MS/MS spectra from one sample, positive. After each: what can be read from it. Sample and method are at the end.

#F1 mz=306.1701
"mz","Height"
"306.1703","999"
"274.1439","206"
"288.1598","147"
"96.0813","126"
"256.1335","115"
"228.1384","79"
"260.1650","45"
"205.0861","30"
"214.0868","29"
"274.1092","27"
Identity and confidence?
Likely formula C17H23NO4 ([M+H]+, ion C17H24NO4+). Confidence 0.88. It comes off at 223 s.
Assigned peaks: 96.0813: C6H10N+; 205.0861: C12H13O3+; 228.1384: C15H18NO+ (loss of C2H6O3); 256.1335: C16H18NO2+ (loss of CH6O2); 260.1650: C16H22NO2+ (loss of CH2O2); 274.1439: C16H20NO3+ (loss of CH4O); 288.1598: C17H22NO3+ (loss of H2O); 306.1703: C17H24NO4+ (precursor)

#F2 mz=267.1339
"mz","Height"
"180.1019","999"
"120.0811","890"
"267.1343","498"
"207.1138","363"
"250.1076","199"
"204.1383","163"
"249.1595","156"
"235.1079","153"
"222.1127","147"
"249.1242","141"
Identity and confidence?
Likely formula C13H18N2O4 ([M+H]+, ion C13H19N2O4+). Confidence 0.85. It comes off at 223 s.
Assigned peaks: 120.0811: C8H10N+; 180.1019: C10H14NO2+ (loss of C3H5NO2); 207.1138: C11H15N2O2+ (loss of C2H4O2); 222.1127: C12H16NO3+ (loss of CH3NO); 235.1079: C12H15N2O3+ (loss of CH4O); 249.1242: C13H17N2O3+ (loss of H2O); 250.1076: C13H16NO4+ (loss of NH3); 267.1343: C13H19N2O4+ (precursor)

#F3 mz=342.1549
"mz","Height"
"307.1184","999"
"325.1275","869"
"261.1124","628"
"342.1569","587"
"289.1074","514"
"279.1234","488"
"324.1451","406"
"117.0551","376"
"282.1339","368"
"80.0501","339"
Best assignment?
The ion is C16H24NO7+. Confidence 1.00. It comes off at 227 s.
Assigned peaks: 80.0501: C5H6N+; 117.0551: C5H9O3+; 261.1124: C15H17O4+ (loss of CH7NO3); 279.1234: C15H19O5+ (loss of CH5NO2); 282.1339: C14H20NO5+ (loss of C2H4O2); 289.1074: C16H17O5+ (loss of 2 H2O + NH3); 307.1184: C16H19O6+ (loss of H2O + NH3); 324.1451: C16H22NO6+ (loss of H2O); 342.1569: C16H24NO7+ (precursor)

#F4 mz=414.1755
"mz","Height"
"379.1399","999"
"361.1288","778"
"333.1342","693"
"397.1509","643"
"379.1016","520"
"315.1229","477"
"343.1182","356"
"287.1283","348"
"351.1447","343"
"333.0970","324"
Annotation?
The ion is C19H28NO9+. Confidence 1.00. It comes off at 232 s.
Assigned peaks: 287.1283: C17H19O4+; 315.1229: C18H19O5+ (loss of CH9NO4); 333.0970: C17H17O7+ (loss of C2H11NO2); 333.1342: C18H21O6+ (loss of CH7NO3); 343.1182: C19H19O6+ (loss of H9NO3); 351.1447: C18H23O7+ (loss of CH5NO2); 361.1288: C19H21O7+ (loss of 2 H2O + NH3); 379.1399: C19H23O8+ (loss of H2O + NH3); 397.1509: C19H25O9+ (loss of NH3)

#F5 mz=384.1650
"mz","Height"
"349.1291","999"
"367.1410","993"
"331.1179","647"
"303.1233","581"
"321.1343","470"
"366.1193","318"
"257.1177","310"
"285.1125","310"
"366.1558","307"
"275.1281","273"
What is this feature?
Unassigned. It comes off at 234 s.

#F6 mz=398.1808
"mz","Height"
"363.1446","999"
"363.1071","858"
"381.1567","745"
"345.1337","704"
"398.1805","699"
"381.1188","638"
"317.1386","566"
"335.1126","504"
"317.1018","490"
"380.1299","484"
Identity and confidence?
The ion is C19H28NO8+. Confidence 1.00. It comes off at 234 s.
Assigned peaks: 317.1386: C18H21O5+ (loss of CH7NO3); 335.1126: C17H19O7+ (loss of C2H9NO); 345.1337: C19H21O6+ (loss of 2 H2O + NH3); 363.1446: C19H23O7+ (loss of H2O + NH3); 381.1567: C19H25O8+ (loss of NH3); 398.1805: C19H28NO8+ (precursor)

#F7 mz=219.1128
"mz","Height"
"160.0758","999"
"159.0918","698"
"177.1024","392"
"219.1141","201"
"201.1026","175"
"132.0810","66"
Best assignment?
Level 3: related to the [M+H]+ ion of C5:0 Serotonin, CCCCC(=O)NCCc1c[nH]c2ccc(O)cc12, with -C3H6 (-42.0470 Da). Ion C12H15N2O2+, neutral C12H14N2O2. The formula is firmer than the structure. It comes off at 236 s.
Assigned peaks: 132.0810: C9H10N+ (loss of C3H5NO2); 159.0918: C10H11N2+ (loss of C2H4O2); 160.0758: C10H10NO+ (loss of C2H5NO); 177.1024: C10H13N2O+ (loss of C2H2O); 201.1026: C12H13N2O+ (loss of H2O); 219.1141: C12H15N2O2+ (precursor)

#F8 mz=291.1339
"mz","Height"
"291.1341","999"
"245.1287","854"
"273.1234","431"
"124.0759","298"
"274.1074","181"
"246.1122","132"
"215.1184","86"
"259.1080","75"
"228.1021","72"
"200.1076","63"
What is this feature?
The ion is C15H19N2O4+. Confidence 1.00. It comes off at 238 s.
Assigned peaks: 124.0759: C7H10NO+; 200.1076: C13H14NO+ (loss of C2H5NO3); 215.1184: C13H15N2O+ (loss of C2H4O3); 228.1021: C14H14NO2+ (loss of CH5NO2); 245.1287: C14H17N2O2+ (loss of CH2O2); 259.1080: C14H15N2O3+ (loss of CH4O); 273.1234: C15H17N2O3+ (loss of H2O); 274.1074: C15H16NO4+ (loss of NH3); 291.1341: C15H19N2O4+ (precursor)

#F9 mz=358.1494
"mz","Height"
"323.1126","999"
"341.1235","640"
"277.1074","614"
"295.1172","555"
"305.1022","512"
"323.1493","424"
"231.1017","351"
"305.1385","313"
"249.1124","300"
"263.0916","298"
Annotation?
The ion is C16H24NO8+. Confidence 1.00. It comes off at 239 s.
Assigned peaks: 231.1017: C14H15O3+; 249.1124: C14H17O4+; 263.0916: C14H15O5+ (loss of C2H9NO3); 277.1074: C15H17O5+ (loss of CH7NO3); 305.1022: C16H17O6+ (loss of 2 H2O + NH3); 323.1126: C16H19O7+ (loss of H2O + NH3); 341.1235: C16H21O8+ (loss of NH3)

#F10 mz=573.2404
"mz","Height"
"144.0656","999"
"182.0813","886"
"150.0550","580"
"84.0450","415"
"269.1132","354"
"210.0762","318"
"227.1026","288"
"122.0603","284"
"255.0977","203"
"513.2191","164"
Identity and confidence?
The ion is C24H37N4O12+. Confidence 0.91. It comes off at 240 s.
Assigned peaks: 84.0450: C4H6NO+; 122.0603: C7H8NO+; 144.0656: C6H10NO3+; 150.0550: C8H8NO2+; 182.0813: C9H12NO3+; 210.0762: C10H12NO4+; 227.1026: C10H15N2O4+; 255.0977: C11H15N2O5+; 269.1132: C12H17N2O5+; 513.2191: C22H33N4O10+ (loss of C2H4O2)

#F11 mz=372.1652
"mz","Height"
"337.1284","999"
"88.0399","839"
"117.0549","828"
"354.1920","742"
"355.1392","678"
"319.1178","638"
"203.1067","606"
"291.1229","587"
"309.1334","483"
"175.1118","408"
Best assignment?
The ion is C17H26NO8+. Confidence 0.99. It comes off at 242 s.
Assigned peaks: 117.0549: C5H9O3+; 175.1118: C12H15O+; 203.1067: C13H15O2+; 291.1229: C16H19O5+ (loss of CH7NO3); 309.1334: C16H21O6+ (loss of CH5NO2); 319.1178: C17H19O6+ (loss of 2 H2O + NH3); 337.1284: C17H21O7+ (loss of H2O + NH3); 355.1392: C17H23O8+ (loss of NH3)

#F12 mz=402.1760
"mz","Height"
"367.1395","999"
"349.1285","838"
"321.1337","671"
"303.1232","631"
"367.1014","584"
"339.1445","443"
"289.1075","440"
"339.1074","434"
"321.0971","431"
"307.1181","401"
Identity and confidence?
Likely formula C18H24O9 ([M+NH4]+, ion C18H28NO9+). Confidence 0.97. It comes off at 244 s.
Assigned peaks: 289.1075: C16H17O5+; 303.1232: C17H19O5+ (loss of CH9NO4); 307.1181: C16H19O6+ (loss of C2H9NO3); 321.0971: C16H17O7+ (loss of C2H11NO2); 321.1337: C17H21O6+ (loss of CH7NO3); 339.1074: C16H19O8+ (loss of C2H9NO); 339.1445: C17H23O7+ (loss of CH5NO2); 349.1285: C18H21O7+ (loss of 2 H2O + NH3); 367.1395: C18H23O8+ (loss of H2O + NH3)

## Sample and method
Source given for the study: environmental samples
Mass spectrometer: Q Exactive
Preparation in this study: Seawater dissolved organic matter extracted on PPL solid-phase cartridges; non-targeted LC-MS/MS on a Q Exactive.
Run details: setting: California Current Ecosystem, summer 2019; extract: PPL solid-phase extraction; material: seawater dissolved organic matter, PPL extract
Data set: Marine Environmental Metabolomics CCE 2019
